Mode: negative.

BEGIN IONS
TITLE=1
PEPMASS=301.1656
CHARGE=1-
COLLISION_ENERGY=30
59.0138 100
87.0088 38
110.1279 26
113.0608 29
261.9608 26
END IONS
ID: Composition C15H25O6-; not identified further. (p = 0.96). RT = 17.1 min

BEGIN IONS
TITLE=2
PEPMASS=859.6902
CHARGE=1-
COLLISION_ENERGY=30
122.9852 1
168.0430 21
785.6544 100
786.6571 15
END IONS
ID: Lipid SM 41:1;O2 (C46H93N2O6P, [M+CH3COO]-); chains and positions are not fixed. (p = 0.97). RT = 17.1 min

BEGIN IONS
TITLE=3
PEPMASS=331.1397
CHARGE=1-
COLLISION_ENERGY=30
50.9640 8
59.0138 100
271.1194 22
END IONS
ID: Composition C15H23O8-; not identified further. (p = 0.94). RT = 17.1 min

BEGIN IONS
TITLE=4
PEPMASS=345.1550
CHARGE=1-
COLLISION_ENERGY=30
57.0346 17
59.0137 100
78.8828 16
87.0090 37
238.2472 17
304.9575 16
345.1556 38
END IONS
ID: Composition C16H25O8-; not identified further. (p = 0.97). RT = 17.1 min

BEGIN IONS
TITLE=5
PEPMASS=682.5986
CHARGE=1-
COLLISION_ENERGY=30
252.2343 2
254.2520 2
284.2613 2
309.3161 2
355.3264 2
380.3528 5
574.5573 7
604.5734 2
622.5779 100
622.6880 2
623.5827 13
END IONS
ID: Composition C41H80NO6-; not identified further. (p = 1.00). RT = 17.1 min

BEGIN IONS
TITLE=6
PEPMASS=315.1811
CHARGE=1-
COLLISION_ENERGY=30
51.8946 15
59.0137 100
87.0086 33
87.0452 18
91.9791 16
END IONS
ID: Composition C16H27O6-; not identified further. (p = 0.99). RT = 17.1 min

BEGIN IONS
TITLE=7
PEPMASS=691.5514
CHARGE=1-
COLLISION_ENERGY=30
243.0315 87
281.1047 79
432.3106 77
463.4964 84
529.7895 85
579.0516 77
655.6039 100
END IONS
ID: Unassigned. RT = 17.1 min

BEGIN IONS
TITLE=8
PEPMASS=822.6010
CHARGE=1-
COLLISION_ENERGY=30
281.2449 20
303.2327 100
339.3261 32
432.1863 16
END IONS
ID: C47H85NO8P-; most likely C47H86NO8P as [M-H]-. No structure assigned. (p = 0.99). RT = 17.1 min

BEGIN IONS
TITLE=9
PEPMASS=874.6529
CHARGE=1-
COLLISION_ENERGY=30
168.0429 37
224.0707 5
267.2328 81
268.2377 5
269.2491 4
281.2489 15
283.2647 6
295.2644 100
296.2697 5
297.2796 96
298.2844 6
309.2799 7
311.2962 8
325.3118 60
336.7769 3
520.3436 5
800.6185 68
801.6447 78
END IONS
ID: PC 38:1, C46H90NO8P, [M+CH3COO]-; phosphatidylcholine by its class-specific fragments. Sum composition; the individual chains are not resolved. RT = 17.1 min

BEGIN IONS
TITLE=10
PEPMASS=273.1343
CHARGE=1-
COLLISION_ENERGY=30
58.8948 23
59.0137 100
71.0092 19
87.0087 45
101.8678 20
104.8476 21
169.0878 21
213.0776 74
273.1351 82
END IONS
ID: Composition C13H21O6-; not identified further. (p = 0.99). RT = 17.1 min

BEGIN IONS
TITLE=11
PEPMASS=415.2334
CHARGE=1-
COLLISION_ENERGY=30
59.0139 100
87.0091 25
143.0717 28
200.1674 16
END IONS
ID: Composition C21H35O8-; not identified further. (p = 0.98). RT = 17.1 min

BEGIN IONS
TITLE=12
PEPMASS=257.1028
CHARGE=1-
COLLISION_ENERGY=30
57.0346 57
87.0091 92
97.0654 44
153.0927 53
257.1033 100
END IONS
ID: Composition C12H17O6-; not identified further. (p = 0.98). RT = 17.1 min.
Ranked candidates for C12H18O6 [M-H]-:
- 2,7-diacetyloctanedioic acid, CC(=O)C(CCCCC(C(C)=O)C(=O)O)C(=O)O 0.09
- 2,6-diacetyl-3-methylheptanedioic acid, CC(=O)C(CCC(C)C(C(C)=O)C(=O)O)C(=O)O 0.05
- something else 0.86

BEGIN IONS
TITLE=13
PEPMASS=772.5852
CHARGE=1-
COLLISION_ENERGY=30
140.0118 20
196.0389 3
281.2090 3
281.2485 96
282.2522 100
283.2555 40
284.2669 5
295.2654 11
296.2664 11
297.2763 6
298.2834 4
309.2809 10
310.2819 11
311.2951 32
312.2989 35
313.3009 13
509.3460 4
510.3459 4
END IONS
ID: phosphatidylethanolamine; PE 18:1_20:0; C43H84NO8P; [M-H]-. Chain lengths come from the fragments; sn-positions and double-bond positions are open. RT = 17.1 min

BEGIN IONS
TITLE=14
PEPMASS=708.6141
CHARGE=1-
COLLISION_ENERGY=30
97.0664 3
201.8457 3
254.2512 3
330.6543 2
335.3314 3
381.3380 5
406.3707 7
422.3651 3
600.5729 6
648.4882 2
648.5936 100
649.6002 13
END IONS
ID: Lipid Cer 41:2;O3 (C41H79NO4, [M+CH3COO]-); chains and positions are not fixed. (p = 0.95). RT = 17.1 min

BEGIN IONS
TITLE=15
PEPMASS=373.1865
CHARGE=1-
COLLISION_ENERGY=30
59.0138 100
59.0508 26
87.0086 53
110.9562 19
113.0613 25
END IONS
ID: Composition C18H29O8-; not identified further. (p = 0.96). RT = 17.1 min

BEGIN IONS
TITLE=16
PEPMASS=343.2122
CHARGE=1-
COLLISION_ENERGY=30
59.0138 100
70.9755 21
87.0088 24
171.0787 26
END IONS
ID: Composition C18H31O6-; not identified further. (p = 0.98). RT = 17.1 min

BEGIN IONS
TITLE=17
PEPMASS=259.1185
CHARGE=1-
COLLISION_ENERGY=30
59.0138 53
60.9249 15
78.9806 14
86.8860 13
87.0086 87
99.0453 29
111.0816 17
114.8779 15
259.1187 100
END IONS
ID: Composition C12H19O6-; not identified further. (p = 0.99). RT = 17.1 min

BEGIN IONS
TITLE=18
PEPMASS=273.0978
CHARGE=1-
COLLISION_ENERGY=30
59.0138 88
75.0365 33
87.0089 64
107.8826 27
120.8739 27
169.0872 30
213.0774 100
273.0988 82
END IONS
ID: Composition C12H17O7-; not identified further. (p = 0.99). RT = 17.1 min

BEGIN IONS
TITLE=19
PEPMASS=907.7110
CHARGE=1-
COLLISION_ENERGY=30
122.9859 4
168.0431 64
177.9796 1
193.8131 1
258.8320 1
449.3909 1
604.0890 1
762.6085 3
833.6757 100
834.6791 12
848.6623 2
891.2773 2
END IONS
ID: Composition C49H100N2O10P-; not identified further. Likely class: Sphingolipids. (p = 0.98). RT = 17.1 min

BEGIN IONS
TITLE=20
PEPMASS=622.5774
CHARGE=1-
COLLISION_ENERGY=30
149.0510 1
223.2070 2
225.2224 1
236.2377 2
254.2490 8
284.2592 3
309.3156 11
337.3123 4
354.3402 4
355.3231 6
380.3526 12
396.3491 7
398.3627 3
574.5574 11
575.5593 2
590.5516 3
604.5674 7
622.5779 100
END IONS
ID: Composition C39H76NO4-; not identified further. (p = 1.00). RT = 17.1 min

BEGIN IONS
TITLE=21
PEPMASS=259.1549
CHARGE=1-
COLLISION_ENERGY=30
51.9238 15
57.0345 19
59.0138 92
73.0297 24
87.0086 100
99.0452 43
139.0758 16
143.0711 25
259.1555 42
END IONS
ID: Composition C13H23O5-; not identified further. (p = 1.00). RT = 17.1 min

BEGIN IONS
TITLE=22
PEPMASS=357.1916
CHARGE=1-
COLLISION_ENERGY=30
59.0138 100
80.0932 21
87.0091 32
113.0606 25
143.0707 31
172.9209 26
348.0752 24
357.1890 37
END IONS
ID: Composition C18H29O7-; not identified further. (p = 0.99). RT = 17.1 min

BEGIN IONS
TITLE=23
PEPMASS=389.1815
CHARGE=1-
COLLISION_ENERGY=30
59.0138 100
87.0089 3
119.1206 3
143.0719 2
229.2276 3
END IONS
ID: Composition C18H29O9-; not identified further. (p = 0.92). RT = 17.1 min

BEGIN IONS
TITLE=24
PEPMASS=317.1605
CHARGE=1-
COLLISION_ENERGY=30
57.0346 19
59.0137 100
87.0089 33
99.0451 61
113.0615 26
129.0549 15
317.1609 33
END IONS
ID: Composition C15H25O7-; not identified further. (p = 0.92). RT = 17.1 min

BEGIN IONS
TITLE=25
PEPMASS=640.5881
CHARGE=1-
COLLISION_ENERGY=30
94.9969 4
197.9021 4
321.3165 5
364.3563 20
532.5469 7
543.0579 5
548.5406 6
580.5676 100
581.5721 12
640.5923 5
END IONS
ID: C39H78NO5-; most likely C37H75NO3 as [M+CH3COO]-. No structure assigned. Likely class: Sphingolipids. (p = 0.98). RT = 17.1 min

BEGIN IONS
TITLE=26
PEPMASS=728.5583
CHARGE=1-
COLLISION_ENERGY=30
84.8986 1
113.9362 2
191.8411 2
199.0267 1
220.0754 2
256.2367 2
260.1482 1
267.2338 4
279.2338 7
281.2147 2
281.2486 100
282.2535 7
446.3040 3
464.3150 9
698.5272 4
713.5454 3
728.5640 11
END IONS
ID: C41H79NO7P-; most likely C41H80NO7P as [M-H]-. No structure assigned. Likely class: Glycerophospholipids. (p = 0.97). RT = 17.1 min

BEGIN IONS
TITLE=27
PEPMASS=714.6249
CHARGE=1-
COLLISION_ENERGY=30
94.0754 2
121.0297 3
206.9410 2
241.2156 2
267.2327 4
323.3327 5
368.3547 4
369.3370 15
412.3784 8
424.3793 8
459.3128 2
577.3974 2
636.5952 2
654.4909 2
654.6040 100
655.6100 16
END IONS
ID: C42H84NO7-; most likely C40H81NO5 as [M+CH3COO]-. No structure assigned. Likely class: Sphingolipids. (p = 0.99). RT = 17.1 min

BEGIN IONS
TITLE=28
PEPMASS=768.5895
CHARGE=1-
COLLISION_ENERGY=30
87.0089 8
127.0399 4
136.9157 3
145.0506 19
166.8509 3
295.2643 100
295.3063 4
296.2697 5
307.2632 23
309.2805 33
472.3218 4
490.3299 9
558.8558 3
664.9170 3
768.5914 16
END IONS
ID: C44H83NO7P-; most likely C44H84NO7P as [M-H]-. No structure assigned. Likely class: Glycerophospholipids. (p = 0.96). RT = 17.1 min

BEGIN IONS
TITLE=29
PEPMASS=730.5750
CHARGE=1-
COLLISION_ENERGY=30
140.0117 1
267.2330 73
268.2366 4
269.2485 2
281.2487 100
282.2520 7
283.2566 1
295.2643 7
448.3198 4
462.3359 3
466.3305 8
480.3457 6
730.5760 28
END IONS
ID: Composition C41H81NO7P-; not identified further. Likely class: Glycerophospholipids. (p = 0.99). RT = 17.1 min

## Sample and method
Organism: Caenorhabditis elegans
Acquired on: Thermo Orbitrap ID-X Tribrid
Material: whole worms (day 1 adults)
Genotype: wild type
Medium: NGM plates with OP50, 51 mM NaCl
Time: day 1 adult
Method: negative mode lipidomics, C18
Sample: sample source: C.Elegans tissue
Project: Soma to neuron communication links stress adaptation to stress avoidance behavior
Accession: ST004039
